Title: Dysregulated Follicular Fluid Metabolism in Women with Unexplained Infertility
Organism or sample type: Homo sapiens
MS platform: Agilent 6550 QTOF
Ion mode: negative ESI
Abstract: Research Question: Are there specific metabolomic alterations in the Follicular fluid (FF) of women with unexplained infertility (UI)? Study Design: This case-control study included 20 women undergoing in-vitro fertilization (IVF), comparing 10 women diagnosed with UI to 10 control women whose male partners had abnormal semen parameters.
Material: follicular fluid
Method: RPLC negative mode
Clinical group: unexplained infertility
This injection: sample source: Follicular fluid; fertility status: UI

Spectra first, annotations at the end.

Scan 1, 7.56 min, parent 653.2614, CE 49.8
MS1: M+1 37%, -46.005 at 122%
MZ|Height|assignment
137.0213|1.000|C5H4F3O-
211.0557|0.832|
181.0098|0.583|
167.0689|0.406|C7H13F2S-
577.2118|0.279|C33H32F3N2O2S- (loss of C3H8O2)
152.0415|0.270|
380.1700|0.241|
297.0119|0.182|
138.0203|0.178|C3H5FNO4-
197.0420|0.170|
212.0592|0.169|
380.1460|0.122|
137.9942|0.119|
438.9661|0.116|
235.0692|0.111|
592.1990|0.104|C33H31F3N2O3S-•
168.0252|0.090|
592.2318|0.085|C34H36F2NO4S- (loss of C2H4FN)
121.9907|0.079|C2H4NO3S-
107.0418|0.078|C3H5F2N2-
197.0087|0.076|
432.9852|0.076|
390.9959|0.074|C17H6F3N2O4S-
593.0822|0.074|
577.1106|0.072|
345.9592|0.071|
181.9980|0.071|
443.9760|0.070|
Scan 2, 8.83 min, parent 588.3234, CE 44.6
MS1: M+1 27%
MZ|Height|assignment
303.2277|1.000|C18H32NaO2-
305.2427|0.602|C18H34NaO2-
224.0670|0.500|
304.2299|0.168|
259.2373|0.146|
168.0417|0.141|
306.2450|0.116|
242.0748|0.114|
152.9910|0.110|
302.9713|0.082|
275.0089|0.078|
230.0188|0.077|C6H10NNaO5P-
542.8410|0.074|
260.2449|0.074|
434.9754|0.070|
242.9766|0.066|
225.0712|0.061|
112.0499|0.059|
324.9577|0.056|
180.9894|0.054|
204.9996|0.053|
483.0187|0.052|
565.7849|0.052|
245.1473|0.051|
191.0709|0.050|C11H11O3-
348.0006|0.046|
364.9783|0.045|
177.1595|0.045|
Scan 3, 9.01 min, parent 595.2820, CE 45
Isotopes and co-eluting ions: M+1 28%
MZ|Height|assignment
279.2288|1.000|
152.9933|0.748|
241.0079|0.289|
280.2308|0.267|
315.0449|0.099|C9H16O10P-
102.9536|0.086|
281.2406|0.052|
242.0087|0.047|
150.9737|0.044|
290.9746|0.041|
390.9947|0.040|
Scan 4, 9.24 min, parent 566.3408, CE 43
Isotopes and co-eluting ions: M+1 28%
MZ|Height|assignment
281.2455|1.000|C18H33O2-
282.2473|0.178|
224.0650|0.114|
283.2599|0.078|
Scan 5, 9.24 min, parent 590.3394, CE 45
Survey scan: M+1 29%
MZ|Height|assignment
305.2436|1.000|C18H34NaO2-
307.2582|0.332|C18H36NaO2-
306.2493|0.225|
224.0648|0.151|C5H16NNaO5P-
168.0393|0.101|
308.2613|0.069|
318.1683|0.049|C18H24NO4-
456.0263|0.041|
340.9520|0.041|
Scan 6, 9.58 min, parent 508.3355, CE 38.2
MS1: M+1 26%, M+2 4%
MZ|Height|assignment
283.2608|1.000|C18H35O2-
284.2640|0.210|
224.0652|0.070|
285.2659|0.052|
Scan 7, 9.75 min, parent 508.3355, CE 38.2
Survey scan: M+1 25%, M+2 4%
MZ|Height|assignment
283.2610|1.000|C18H35O2-
284.2645|0.163|
224.0660|0.087|
168.0398|0.052|
Scan 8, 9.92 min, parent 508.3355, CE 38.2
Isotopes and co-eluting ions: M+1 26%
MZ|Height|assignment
283.2605|1.000|C18H35O2-
284.2636|0.251|
224.0630|0.061|
Scan 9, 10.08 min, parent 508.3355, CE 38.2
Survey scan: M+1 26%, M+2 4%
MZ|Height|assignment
283.2607|1.000|C18H35O2-
284.2637|0.193|
224.0629|0.075|
152.9941|0.050|C3H6O5P-
168.0399|0.047|
Scan 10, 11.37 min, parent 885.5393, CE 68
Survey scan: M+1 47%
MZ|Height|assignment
283.2605|1.000|C18H35O2-
241.0076|0.444|
152.9937|0.262|C3H6O5P-
284.2642|0.259|
303.2297|0.185|C20H31O2-
305.2445|0.089|C20H33O2-
304.2312|0.076|
222.9981|0.067|
259.0187|0.053|
259.2394|0.045|

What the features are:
1 (653.2614): Formula only (level 4): ion C36H40F3N2O4S-; adduct uncertain.
2 (588.3234): Ion formula C27H52NNaO9P-; adduct and structure open. Another ion of the same compound would help confirm this.
3 (595.2820): Fragments are those of a lysophosphatidylinositol. Mass fits LPI 18:2, C27H49O12P, as [M-H]-. Double-bond position and branching are not determined.
4 (566.3408): Lipid LPC 18:1 (C26H52NO7P, [M+HCOO]-); chains and positions are not fixed.
5 (590.3394): Ion formula C27H54NNaO9P-; adduct and structure open. Another ion of the same compound would help confirm this.
6 (508.3355): C25H51NO7P-; most likely C25H52NO7P as [M-H]-. No structure assigned. (p = 0.96).
Candidates for C25H52NO7P [M-H]-, with the chance of each: CCCCCCCCCCCCCCCCCC(=O)OCC(O)COP(=O)(O)OCCN(C)C 47%; not listed 53%
7 (508.3355): C25H51NO7P-; most likely C25H52NO7P as [M-H]-. No structure assigned. Likely class: Glycerophospholipids.
Candidates for C25H52NO7P [M-H]-, with the chance of each: CCCCCCCCCCCCCCCCCC(=O)OCC(O)COP(=O)(O)OCCN(C)C 47%; not listed 53%
8 (508.3355): C25H51NO7P-; most likely C25H52NO7P as [M-H]-. No structure assigned. Likely class: Glycerophospholipids. (p = 0.96).
Candidates for C25H52NO7P [M-H]-, with the chance of each: CCCCCCCCCCCCCCCCCC(=O)OCC(O)COP(=O)(O)OCCN(C)C 47%; not listed 53%
9 (508.3355): C25H51NO7P-; most likely C25H52NO7P as [M-H]-. No structure assigned. Likely class: Glycerophospholipids. (p = 0.96).
Candidates for C25H52NO7P [M-H]-, with the chance of each: CCCCCCCCCCCCCCCCCC(=O)OCC(O)COP(=O)(O)OCCN(C)C 47%; not listed 53%
10 (885.5393): Lipid PI 38:4 (C47H83O13P, [M-H]-); chains and positions are not fixed. (p = 0.92)
